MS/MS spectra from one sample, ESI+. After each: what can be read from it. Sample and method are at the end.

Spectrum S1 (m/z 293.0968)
(86.0611, 9%) C4H8NO+
(88.0402, 3%) C3H6NO2+
(102.0550, 7%) C4H8NO2+ (C6H9NO6 lost)
(114.0546, 25%) C5H8NO2+ (C5H9NO6 lost)
(132.0649, 100%) C5H10NO3+ (C5H7NO5 lost)
(133.0680, 7%)
(160.0595, 30%) C6H10NO4+ from *CCN(CC(=O)O)CC(=O)O
(161.0624, 2%)
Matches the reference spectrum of EDTA. Formula C10H16N2O8, ion [M+H]+, structure O=C(O)CN(CCN(CC(=O)O)CC(=O)O)CC(=O)O. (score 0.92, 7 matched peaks). tR 0.3 min.

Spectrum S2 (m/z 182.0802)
(91.0550, 100%) C7H7+ (C2H5NO3 lost)
(92.0584, 11%)
(95.0497, 34%) C6H7O+ (C3H5NO2 lost)
(96.0538, 3%)
(103.0533, 3%)
(107.0491, 30%) C7H7O+ (C2H5NO2 lost)
(108.0540, 2%)
(108.0807, 2%)
(109.0647, 4%)
(117.0568, 5%)
(118.0640, 9%)
(119.0486, 65%) C8H7O+ (CH5NO2 lost)
(120.0525, 6%)
(123.0438, 39%) C7H7O2+ (C2H5NO lost)
(124.0476, 4%)
(135.0677, 3%)
(136.0748, 44%) C8H10NO+ (CH2O2 lost)
(137.0779, 7%)
(147.0432, 6%)
C9H11NO3, seen as [M+H]+. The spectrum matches Tyrosine, NC(Cc1ccc(O)cc1)C(=O)O (MSI level 2). Ambiguous: 3-Hydroxyphenylalanine (NC(Cc1cccc(O)c1)C(=O)O) fits too. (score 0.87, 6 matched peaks). tR 0.3 min.

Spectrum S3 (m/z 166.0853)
(77.0403, 2%)
(91.0551, 10%) C7H7+ benzyl/tropylium
(93.0702, 5%) C7H9+ from *Cc1ccccc1
(102.0475, 3%)
(103.0545, 100%) C8H7+ (CH5NO2 lost)
(104.0576, 11%)
(118.0653, 4%)
(119.0720, 3%)
(120.0802, 91%) C8H10N+ phenylalanine immonium
(121.0837, 10%)
C9H11NO2, seen as [M+H]+. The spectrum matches Phenylalanine, NC(Cc1ccccc1)C(=O)O (MSI level 2). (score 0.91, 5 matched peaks). tR 0.5 min.

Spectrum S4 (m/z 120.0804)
(73.0139, 3%)
(77.0405, 14%)
(91.0550, 33%) C7H7+ (CH3N lost)
(91.0885, 4%)
(92.0581, 2%)
(93.0647, 3%)
(102.0446, 13%)
(103.0539, 100%) C8H7+ (NH3 lost)
(103.1219, 3%)
(104.0562, 18%)
(117.0568, 5%)
(118.0645, 19%)
(120.0793, 12%) precursor
Composition C8H10N+; not identified further. Confidence 1.00. tR 0.5 min.

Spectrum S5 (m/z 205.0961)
(91.0549, 10%) C7H7+ (C4H6N2O2 lost)
(103.0546, 2%)
(115.0541, 29%) C9H7+ (C2H6N2O2 lost)
(116.0568, 4%)
(117.0580, 19%)
(118.0647, 100%) C8H8N+ from *c1c[nH]c2ccccc12
(119.0683, 10%)
(130.0645, 22%) C9H8N+ indolylmethyl (quinolinium)
(131.0693, 3%)
(132.0803, 29%) C9H10N+ from *Cc1c[nH]c2ccccc12
(133.0831, 3%)
(142.0645, 28%) C10H8N+ (CH5NO2 lost)
(143.0720, 57%)
(144.0795, 41%) C10H10N+ (CH3NO2 lost)
(145.0830, 4%)
(146.0594, 63%) C9H8NO+ (C2H5NO lost)
(147.0628, 8%)
(159.0909, 11%) C10H11N2+ tryptophan immonium
(160.0750, 3%)
(170.0592, 19%) C11H8NO+ (H2O + NH3 lost)
(171.0625, 3%)
(188.0697, 9%) C11H10NO2+ (NH3 lost)
Tryptophan, C11H12N2O2, [M+H]+, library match (level 2). SMILES NC(Cc1c[nH]c2ccccc12)C(=O)O. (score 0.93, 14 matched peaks). tR 0.8 min.

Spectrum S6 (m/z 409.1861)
(118.0643, 2%)
(132.0803, 3%)
(144.0802, 8%) C10H10N+
(146.0595, 29%) C9H8NO+
(147.0620, 3%)
(159.0908, 6%) C10H11N2+
(170.0592, 2%)
(188.0693, 100%) C11H10NO2+
(189.0723, 13%)
(205.0963, 10%) C11H13N2O2+
Composition C22H25N4O4+; not identified further. Confidence 0.99. tR 0.8 min.
Structure candidates for C11H12N2O2 [2M+H]+, most likely first: Tryptophan, NC(Cc1c[nH]c2ccccc12)C(=O)O 30%; not listed 70%

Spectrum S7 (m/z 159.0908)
(89.0394, 20%) C7H5+ (C3H6N2 lost)
(90.0483, 12%)
(91.0572, 8%)
(102.0473, 11%)
(103.0539, 8%) C8H7+ (C2H4N2 lost)
(105.0708, 5%) C8H9+ (C2H2N2 lost)
(107.0492, 6%)
(115.0576, 22%)
(116.0523, 20%)
(117.0569, 73%)
(118.0745, 10%)
(130.0647, 100%) C9H8N+ (CH3N lost)
(131.0689, 5%)
(132.0812, 31%) C9H10N+ (HCN lost)
(134.0583, 5%)
(140.0482, 12%)
(141.0591, 6%)
(142.0652, 12%) C10H8N+ (NH3 lost)
(143.0713, 10%)
(157.0701, 8%)
Ion C10H11N2+, likely [M+H]+ of C10H10N2; structure open. Confidence 0.92. tR 0.9 min.
Structure candidates for C10H10N2 [M+H]+, most likely first: 1,2,3,4-tetrahydropyrrolo[2,3-b]indole, c1ccc2c3c([nH]c2c1)NCC3 39%; 3-(aziridin-2-yl)-1H-indole, c1ccc2c(C3CN3)c[nH]c2c1 10%; 2-(1H-indol-3-yl)ethanimine, N=CCc1c[nH]c2ccccc12 6%; not listed 45%

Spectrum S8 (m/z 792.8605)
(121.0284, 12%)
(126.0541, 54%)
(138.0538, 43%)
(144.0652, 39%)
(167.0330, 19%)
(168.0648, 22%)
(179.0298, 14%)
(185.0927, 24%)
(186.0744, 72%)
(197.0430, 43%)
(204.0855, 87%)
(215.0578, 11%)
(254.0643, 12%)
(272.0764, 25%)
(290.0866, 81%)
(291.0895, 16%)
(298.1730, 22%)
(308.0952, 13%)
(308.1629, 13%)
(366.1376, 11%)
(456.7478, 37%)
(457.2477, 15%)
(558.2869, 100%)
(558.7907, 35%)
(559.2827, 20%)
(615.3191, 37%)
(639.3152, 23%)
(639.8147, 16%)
No annotation. tR 2.4 min.

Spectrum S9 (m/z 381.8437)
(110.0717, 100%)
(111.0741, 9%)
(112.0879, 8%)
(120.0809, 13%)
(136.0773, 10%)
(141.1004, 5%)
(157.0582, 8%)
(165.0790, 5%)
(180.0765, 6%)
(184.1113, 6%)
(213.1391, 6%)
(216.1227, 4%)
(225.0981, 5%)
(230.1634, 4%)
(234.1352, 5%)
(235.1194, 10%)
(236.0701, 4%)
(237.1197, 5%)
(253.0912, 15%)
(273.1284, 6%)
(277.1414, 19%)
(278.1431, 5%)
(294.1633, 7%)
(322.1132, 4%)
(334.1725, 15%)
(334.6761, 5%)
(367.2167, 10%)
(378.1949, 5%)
No confident match or formula. tR 2.9 min.

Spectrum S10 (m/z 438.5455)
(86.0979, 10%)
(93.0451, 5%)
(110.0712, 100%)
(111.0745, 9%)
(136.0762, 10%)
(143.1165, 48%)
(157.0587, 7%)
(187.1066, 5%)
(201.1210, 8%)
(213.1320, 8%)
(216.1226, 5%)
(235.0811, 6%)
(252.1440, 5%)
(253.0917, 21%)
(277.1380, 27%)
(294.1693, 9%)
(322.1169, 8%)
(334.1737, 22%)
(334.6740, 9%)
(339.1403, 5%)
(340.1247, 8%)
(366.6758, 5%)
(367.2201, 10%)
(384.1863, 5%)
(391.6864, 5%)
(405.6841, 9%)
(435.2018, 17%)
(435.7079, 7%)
No annotation. tR 2.9 min.

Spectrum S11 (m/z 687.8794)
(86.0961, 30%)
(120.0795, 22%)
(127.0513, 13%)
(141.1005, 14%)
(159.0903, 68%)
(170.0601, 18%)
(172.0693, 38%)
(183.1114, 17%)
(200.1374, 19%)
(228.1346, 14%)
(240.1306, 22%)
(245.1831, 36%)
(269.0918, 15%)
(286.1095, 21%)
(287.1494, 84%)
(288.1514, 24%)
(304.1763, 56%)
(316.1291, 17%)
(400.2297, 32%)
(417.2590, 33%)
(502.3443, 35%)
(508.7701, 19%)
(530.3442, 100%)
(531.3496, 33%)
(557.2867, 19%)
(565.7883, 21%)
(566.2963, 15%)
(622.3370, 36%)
No annotation. tR 4.3 min.

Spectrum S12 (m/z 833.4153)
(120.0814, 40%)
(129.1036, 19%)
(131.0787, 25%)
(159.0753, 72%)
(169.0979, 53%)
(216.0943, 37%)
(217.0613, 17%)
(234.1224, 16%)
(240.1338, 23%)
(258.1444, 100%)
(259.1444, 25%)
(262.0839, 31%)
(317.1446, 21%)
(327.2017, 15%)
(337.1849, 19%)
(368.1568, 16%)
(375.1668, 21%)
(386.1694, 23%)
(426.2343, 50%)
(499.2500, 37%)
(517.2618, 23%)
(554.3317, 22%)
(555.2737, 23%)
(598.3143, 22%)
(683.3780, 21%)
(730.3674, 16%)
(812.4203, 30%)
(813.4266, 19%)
Unknown. tR 4.5 min.

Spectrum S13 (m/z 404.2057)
(85.0289, 3%)
(91.0545, 3%)
(93.0710, 14%) C7H9+
(103.0539, 3%)
(105.0698, 100%) C8H9+
(106.0751, 6%)
(111.0435, 6%) C6H7O2+
(119.0485, 3%)
(121.0641, 85%) C8H9O+
(122.0688, 6%)
(129.0548, 7%) C6H9O3+
(147.0627, 3%)
(267.1183, 3%)
Ion C22H30NO6+, likely [M+NH4]+ of C22H26O6; structure open. Confidence 0.96. tR 5.3 min.
Structure candidates for C22H26O6 [M+NH4]+, most likely first: Cc1ccc(C2OC3COC(c4ccc(C)cc4)OC3C(C(O)CO)O2)cc1 47%; Cc1ccc(C2OCC(C(O)C(O)C3COC(c4ccc(C)cc4)O3)O2)cc1 9%; Cc1ccccc1C1OC2COC(c3ccccc3C)OC2C(C(O)CO)O1 4%; Cc1ccc(C2OCC(C3OC(c4ccc(C)cc4)OC3C(O)CO)O2)cc1 3%; not listed 37%

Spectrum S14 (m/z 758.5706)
(184.0728, 100%) C5H15NO4P+
(185.0765, 6%)
(247.2440, 3%)
(264.2676, 69%) C18H34N+
(265.2694, 16%)
(362.2444, 5%)
(380.2537, 10%)
(758.5603, 3%)
Level 3: PC 34:2 | C42H80NO8P | [M+H]+. Only the total of carbons and double bonds is known. tR 5.8 min.

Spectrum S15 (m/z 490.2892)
(95.0868, 2%)
(104.1068, 13%) C5H14NO+
(146.9814, 19%) C2H5NaO4P+
(184.0705, 6%)
(285.2412, 21%) C17H33O3+
(286.2438, 3%)
(387.1882, 3%) C17H33NaO6P+ (C5H13NO lost)
(431.2158, 100%) C19H37NaO7P+ (C3H9N lost)
(432.2199, 17%)
(490.2892, 5%) precursor
Tentative: LPC 14:0 (C22H46NO7P, [M+Na]+). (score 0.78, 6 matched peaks). tR 5.9 min.

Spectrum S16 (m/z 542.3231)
(104.1072, 12%) C5H14NO+
(124.9997, 4%) C2H6O4P+
(184.0723, 100%) C5H15NO4P+
(185.0755, 6%)
(524.3132, 4%)
(542.3228, 13%) precursor
lysophosphatidylcholine; LPC 20:5; C28H48NO7P; [M+H]+. The chain is known only by its carbons and double bonds. tR 6.0 min.

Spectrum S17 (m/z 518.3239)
(104.1073, 12%) C5H14NO+
(124.9997, 5%) C2H6O4P+
(184.0725, 100%) C5H15NO4P+
(185.0762, 5%)
(500.3143, 4%) C26H47NO6P+ (H2O lost)
(518.3231, 11%) precursor
Level 3: LPC 18:3 | C26H48NO7P | [M+H]+. tR 6.0 min.

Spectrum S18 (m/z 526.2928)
(91.0552, 6%) C7H7+
(93.0706, 5%) C7H9+
(95.0856, 4%) C7H11+
(105.0697, 6%) C8H9+
(107.0857, 4%) C8H11+
(117.0702, 7%) C9H9+
(119.0854, 10%) C9H11+
(121.0637, 2%)
(121.1011, 5%) C9H13+
(131.0864, 8%) C10H11+
(133.1008, 6%) C10H13+
(135.1160, 3%)
(143.0849, 3%)
(144.0916, 3%)
(145.1009, 11%) C11H13+
(146.1034, 2%)
(147.1171, 5%) C11H15+
(157.1020, 5%) C12H13+
(159.1158, 4%) C12H15+
(171.1157, 5%) C13H15+
(172.1248, 2%)
(173.1315, 4%)
(184.0719, 4%)
(185.1321, 3%)
(354.2786, 6%)
(385.2731, 100%) C25H37O3+ (C2H8NO4P lost)
(386.2762, 31%)
(387.2798, 5%)
lysophosphatidylethanolamine; LPE 22:6; C27H44NO7P; [M+H]+. tR 6.2 min.

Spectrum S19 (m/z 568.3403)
(104.1076, 12%) C5H14NO+
(124.9993, 3%)
(184.0726, 100%) C5H15NO4P+
(185.0755, 6%)
(258.1078, 2%)
(550.3284, 4%) C30H49NO6P+ (H2O lost)
(568.3395, 18%) precursor
LPC 22:6, C30H50NO7P, [M+H]+; lysophosphatidylcholine by its class-specific fragments. tR 6.3 min.

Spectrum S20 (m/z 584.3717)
(93.0626, 8%)
(104.1072, 66%) C5H14NO+
(105.1107, 21%)
(125.0024, 13%)
(145.1028, 7%) C11H13+
(159.1149, 10%) C12H15+
(172.1206, 7%)
(184.0726, 100%) C5H15NO4P+
(184.1161, 6%)
(185.0780, 8%)
(240.1011, 14%)
(265.1557, 6%)
(296.0618, 7%)
(331.9464, 6%)
(345.1201, 6%)
(393.1118, 5%)
(455.1857, 7%)
(455.9921, 6%)
(476.2189, 6%)
(542.3143, 6%)
(572.2474, 6%)
(577.1525, 6%)
(584.3727, 78%) precursor
Lipid: LPC 23:5 (C31H54NO7P, [M+H]+). tR 6.3 min.

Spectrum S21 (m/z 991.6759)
(184.0733, 100%) C5H15NO4P+
(185.0761, 7%)
(478.3300, 4%)
(496.3408, 91%)
(497.3440, 23%)
(498.3465, 3%)
(991.6753, 31%) precursor
Composition C48H101N2O14P2+; not identified further. Class: Glycerophospholipids. Confidence 0.98. tR 6.4 min.

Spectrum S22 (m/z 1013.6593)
(104.1078, 5%) C5H14NO+
(146.9821, 7%)
(184.0731, 38%)
(198.0897, 2%)
(313.2759, 5%)
(459.2498, 39%)
(460.2513, 9%)
(496.3414, 18%)
(497.3434, 4%)
(515.3127, 3%)
(515.8119, 2%)
(518.3235, 100%)
(519.3267, 23%)
(520.3398, 26%)
(521.3445, 4%)
(762.9771, 2%)
(763.4816, 2%)
(1010.6491, 2%)
(1011.1485, 3%)
(1013.6547, 12%) precursor
Composition C48H100N2NaO14P2+; not identified further. Class: Glycerophospholipids. Confidence 0.99. tR 6.4 min.

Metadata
Organism: Mus musculus
MS platform: impact
Study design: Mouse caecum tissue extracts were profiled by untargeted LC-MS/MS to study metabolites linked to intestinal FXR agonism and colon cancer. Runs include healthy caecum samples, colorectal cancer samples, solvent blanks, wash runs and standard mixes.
Health: colorectal cancer
Material: caecum tissue
Extract: methanol-water (1:1)
Method: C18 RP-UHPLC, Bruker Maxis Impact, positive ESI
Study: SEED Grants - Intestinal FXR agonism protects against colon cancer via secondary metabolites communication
Tags: SEED Grants, Mouse, GNPS, Metabolomics
